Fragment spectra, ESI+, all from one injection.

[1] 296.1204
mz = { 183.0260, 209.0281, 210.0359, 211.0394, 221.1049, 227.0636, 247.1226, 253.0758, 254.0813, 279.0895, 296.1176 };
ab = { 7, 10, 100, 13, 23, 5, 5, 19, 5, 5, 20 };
ann = ["C12H7S+", "", "C13H8NS+ (*C1=Nc2ccccc2Sc2ccccc21)", "", "C15H13N2+", "C13H11N2S+", "C17H15N2+", "C15H13N2S+", "", "", "C17H18N3S+ precursor"]
ID: Level 2: C17H17N3S | [M+H]+ | c1cccc2c1Sc1ccccc1C(N1CCNCC1)=N2. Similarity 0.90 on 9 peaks. RT = 3.7 min

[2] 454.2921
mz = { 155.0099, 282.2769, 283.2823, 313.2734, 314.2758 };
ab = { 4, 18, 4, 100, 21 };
ann = ["", "C18H36NO+", "", "C19H37O3+", ""]
ID: [M+H]+ of LPE 16:0, C21H44NO7P (rule-based lipid annotation). RT = 6.4 min

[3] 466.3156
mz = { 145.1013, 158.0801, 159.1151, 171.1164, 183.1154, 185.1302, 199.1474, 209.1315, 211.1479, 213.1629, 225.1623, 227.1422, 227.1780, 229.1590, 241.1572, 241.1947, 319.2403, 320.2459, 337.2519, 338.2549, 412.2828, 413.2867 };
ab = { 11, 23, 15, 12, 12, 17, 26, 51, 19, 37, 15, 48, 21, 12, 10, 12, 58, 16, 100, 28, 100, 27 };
ann = ["C11H13+", "C7H12NO3+ (*C(C)CCC(=O)NCC(=O)O)", "C12H15+", "C13H15+", "C14H15+", "C14H17+", "C15H19+", "C16H17+", "C16H19+", "C16H21+", "C17H21+", "C16H19O+", "C17H23+", "C16H21O+", "C17H21O+", "C18H25+", "C24H31+", "", "C24H33O+", "", "C26H38NO3+", ""]
ID: Level 2: glycocholic acid | C26H43NO6 | [M+H]+ | CC(CCC(=O)NCC(=O)O)C1CCC2C3C(O)CC4CC(O)CCC4(C)C3CC(O)C12C Stereochemistry is not determined. Belongs to Lipids and lipid-like molecules / Steroids and steroid derivatives. RT = 4.8 min

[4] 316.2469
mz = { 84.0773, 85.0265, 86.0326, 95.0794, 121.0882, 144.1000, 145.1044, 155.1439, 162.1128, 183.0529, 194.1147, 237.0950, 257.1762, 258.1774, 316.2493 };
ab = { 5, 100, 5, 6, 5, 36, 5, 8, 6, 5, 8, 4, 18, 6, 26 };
ann = ["", "C4H5O2+", "", "", "", "C7H14NO2+", "", "C10H19O+", "C7H16NO3+", "", "", "", "", "", "C17H34NO4+ precursor"]
ID: Lipid: CAR 10:0 (C17H33NO4, [M+H]+). RT = 4.9 min

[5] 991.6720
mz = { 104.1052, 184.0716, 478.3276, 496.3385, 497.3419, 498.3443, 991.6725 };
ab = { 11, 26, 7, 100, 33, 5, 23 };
ann = ["C5H14NO+", "", "", "", "", "", "C48H101N2O14P2+ precursor"]
ID: Composition C48H101N2O14P2+; not identified further. Likely class: Glycerophospholipids. RT = 6.6 min

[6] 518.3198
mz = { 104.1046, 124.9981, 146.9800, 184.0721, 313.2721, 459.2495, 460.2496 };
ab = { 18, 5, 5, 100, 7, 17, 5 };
ann = ["C5H14NO+", "", "C2H5NaO4P+", "", "C19H37O3+", "C21H41NaO7P+", ""]
ID: Composition C24H50NNaO7P+; not identified further. Likely class: Glycerophospholipids. RT = 6.7 min

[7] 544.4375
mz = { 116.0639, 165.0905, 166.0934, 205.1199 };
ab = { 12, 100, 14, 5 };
ann = ["", "C10H13O2+", "", "C13H17O2+"]
ID: Composition C34H58NO4+; not identified further. Likely class: Prenol lipids. RT = 9.1 min

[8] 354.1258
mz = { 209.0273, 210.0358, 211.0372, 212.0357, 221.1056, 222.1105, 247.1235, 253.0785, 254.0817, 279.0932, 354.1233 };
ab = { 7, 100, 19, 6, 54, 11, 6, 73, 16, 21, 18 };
ann = ["", "C13H8NS+", "", "", "C15H13N2+", "", "", "C15H13N2S+", "", "C17H15N2S+", "C19H20N3O2S+ precursor"]
ID: C19H20N3O2S+; most likely C19H19N3O2S as [M+H]+. No structure assigned. Likely class: Benzothiazepines. RT = 3.7 min.
Chance of each structure for C19H19N3O2S [M+H]+: O=C(O)CN1CCN(C2=Nc3ccccc3Sc3ccccc32)CC1 (in silico): 0.21 | other: 0.79

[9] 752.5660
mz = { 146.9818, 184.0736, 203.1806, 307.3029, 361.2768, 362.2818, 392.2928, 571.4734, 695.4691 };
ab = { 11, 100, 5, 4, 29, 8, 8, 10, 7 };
ann = ["C4H4O4P+", "", "", "", "", "", "", "C37H63O4+", ""]
ID: Composition C43H79NO7P+; not identified further. Likely class: Glycerophospholipids. RT = 8.6 min

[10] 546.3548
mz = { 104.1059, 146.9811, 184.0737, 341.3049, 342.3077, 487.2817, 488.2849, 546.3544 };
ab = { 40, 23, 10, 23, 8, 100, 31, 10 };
ann = ["C5H14NO+", "C2H5NaO4P+", "", "C21H41O3+", "", "C23H45NaO7P+", "", "C26H54NNaO7P+ precursor"]
ID: LPC 18:0, C26H54NO7P, [M+Na]+ (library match). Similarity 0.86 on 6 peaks. RT = 7.3 min

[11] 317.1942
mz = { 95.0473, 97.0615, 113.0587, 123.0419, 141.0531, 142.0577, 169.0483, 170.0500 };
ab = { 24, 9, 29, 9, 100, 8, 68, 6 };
ann = ["C6H7O+", "", "C6H9O2+", "C7H7O2+", "C7H9O3+", "", "C8H9O4+", ""]
ID: C16H29O6+; most likely C16H28O6 as [M+H]+. No structure assigned. RT = 5.8 min

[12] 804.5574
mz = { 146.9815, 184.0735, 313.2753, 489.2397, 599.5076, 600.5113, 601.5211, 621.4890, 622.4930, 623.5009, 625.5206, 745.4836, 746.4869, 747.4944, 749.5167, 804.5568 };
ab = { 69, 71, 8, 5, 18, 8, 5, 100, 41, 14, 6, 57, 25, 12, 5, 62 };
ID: [M+Na]+ of C44H80NO8P. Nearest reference: PC 36:4; the fit is partial. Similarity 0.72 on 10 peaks. RT = 8.2 min

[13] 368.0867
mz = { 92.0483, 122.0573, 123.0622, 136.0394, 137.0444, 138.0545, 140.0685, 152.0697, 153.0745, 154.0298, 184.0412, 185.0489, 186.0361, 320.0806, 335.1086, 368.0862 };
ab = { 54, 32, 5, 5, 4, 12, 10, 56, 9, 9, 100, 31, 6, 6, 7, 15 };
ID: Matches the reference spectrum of Pantoprazole sulfide. Formula C16H15F2N3O3S, ion [M+H]+, structure COc1ccnc(CSc2nc3cc(OC(F)F)ccc3[nH]2)c1OC. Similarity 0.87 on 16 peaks. RT = 4.0 min

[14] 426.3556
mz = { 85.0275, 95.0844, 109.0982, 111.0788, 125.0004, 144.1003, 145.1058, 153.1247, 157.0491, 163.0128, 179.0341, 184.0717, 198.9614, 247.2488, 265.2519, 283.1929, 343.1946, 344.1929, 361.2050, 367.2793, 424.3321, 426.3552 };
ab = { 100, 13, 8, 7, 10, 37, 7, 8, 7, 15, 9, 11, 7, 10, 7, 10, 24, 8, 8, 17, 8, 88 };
ann = ["C4H5O2+", "C7H11+", "", "C7H11O+", "", "C7H14NO2+", "", "C10H17O+", "C7H9O4+", "", "", "", "", "", "C18H33O+", "", "", "", "", "C22H39O4+", "", "C25H48NO4+ precursor"]
ID: acylcarnitine; CAR 18:1; C25H47NO4; [M+H]+. The chain is known only by its carbons and double bonds. RT = 6.9 min

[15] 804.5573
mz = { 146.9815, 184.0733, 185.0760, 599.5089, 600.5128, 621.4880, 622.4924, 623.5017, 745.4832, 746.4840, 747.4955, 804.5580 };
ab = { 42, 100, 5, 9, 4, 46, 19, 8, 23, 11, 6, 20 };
ann = ["", "", "", "", "", "", "", "", "", "", "C41H73NaO8P+", ""]
ID: Composition C44H80NNaO8P+; not identified further. RT = 8.2 min

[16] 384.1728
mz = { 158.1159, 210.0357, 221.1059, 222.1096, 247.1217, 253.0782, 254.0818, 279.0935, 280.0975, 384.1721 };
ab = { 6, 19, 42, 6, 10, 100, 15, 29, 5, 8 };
ann = ["C8H16NO2+", "C13H8NS+ (*C1=Nc2ccccc2Sc2ccccc21)", "C15H13N2+", "", "C17H15N2+", "C15H13N2S+", "", "C17H15N2S+", "", "C21H26N3O2S+ precursor"]
ID: [M+H]+ of Quetiapine (C21H25N3O2S); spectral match. OCCOCCN1CCN(C2=Nc3ccccc3Sc3ccccc32)CC1. RT = 3.9 min

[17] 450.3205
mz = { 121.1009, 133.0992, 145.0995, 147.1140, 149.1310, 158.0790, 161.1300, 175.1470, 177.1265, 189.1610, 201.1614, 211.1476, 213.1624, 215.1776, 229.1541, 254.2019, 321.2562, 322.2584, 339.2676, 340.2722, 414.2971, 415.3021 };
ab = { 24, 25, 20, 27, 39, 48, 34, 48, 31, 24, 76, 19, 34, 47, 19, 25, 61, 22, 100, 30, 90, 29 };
ann = ["C9H13+", "C10H13+", "C11H13+", "C11H15+", "C11H17+", "C7H12NO3+", "C12H17+", "C13H19+", "C12H17O+", "C14H21+", "C15H21+", "C16H19+", "C16H21+", "C16H23+", "", "", "C24H33+", "", "C24H35O+", "", "C26H40NO3+", ""]
ID: Level 3: C26H43NO5 | [M+H]+ | Glycoursodeoxycholic acid or isomer | CC(CCC(=O)NCC(=O)O)C1CCC2C3C(O)CC4CC(O)CCC4(C)C3CCC12C Alternative with the same formula: glycodeoxycholic acid (CC(CCC(=O)NCC(=O)O)C1CCC2C3CCC4CC(O)CCC4(C)C3CC(O)C12C). RT = 5.3 min

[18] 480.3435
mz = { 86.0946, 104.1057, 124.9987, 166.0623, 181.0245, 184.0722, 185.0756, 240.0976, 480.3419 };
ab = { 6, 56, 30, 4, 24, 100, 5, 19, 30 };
ann = ["C5H12N+", "C5H14NO+", "C2H6O4P+", "", "C5H10O5P+", "", "", "", "C24H51NO6P+ precursor"]
ID: Composition C24H51NO6P+; not identified further. RT = 6.8 min

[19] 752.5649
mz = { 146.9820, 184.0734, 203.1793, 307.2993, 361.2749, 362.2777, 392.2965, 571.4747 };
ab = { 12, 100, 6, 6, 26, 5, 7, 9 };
ann = ["C4H4O4P+", "", "C15H23+", "C21H39O+", "", "", "", ""]
ID: Composition C43H79NO7P+; not identified further. RT = 8.6 min

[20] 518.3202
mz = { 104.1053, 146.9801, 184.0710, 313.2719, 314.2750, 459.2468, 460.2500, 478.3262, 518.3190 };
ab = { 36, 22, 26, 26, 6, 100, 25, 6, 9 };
ann = ["C5H14NO+", "C2H5NaO4P+", "", "C19H37O3+", "", "C21H41NaO7P+", "", "", "C24H50NNaO7P+ precursor"]
ID: Level 3: C24H50NO7P | [M+Na]+ | LPC 16:0 or isomer. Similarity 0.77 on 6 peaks. RT = 6.5 min

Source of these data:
Species: Homo sapiens
Acquired on: maXis
Study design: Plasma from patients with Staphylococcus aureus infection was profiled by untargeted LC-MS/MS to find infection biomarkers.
Material: plasma
Dataset: S aureus infection biomarkers
Accession: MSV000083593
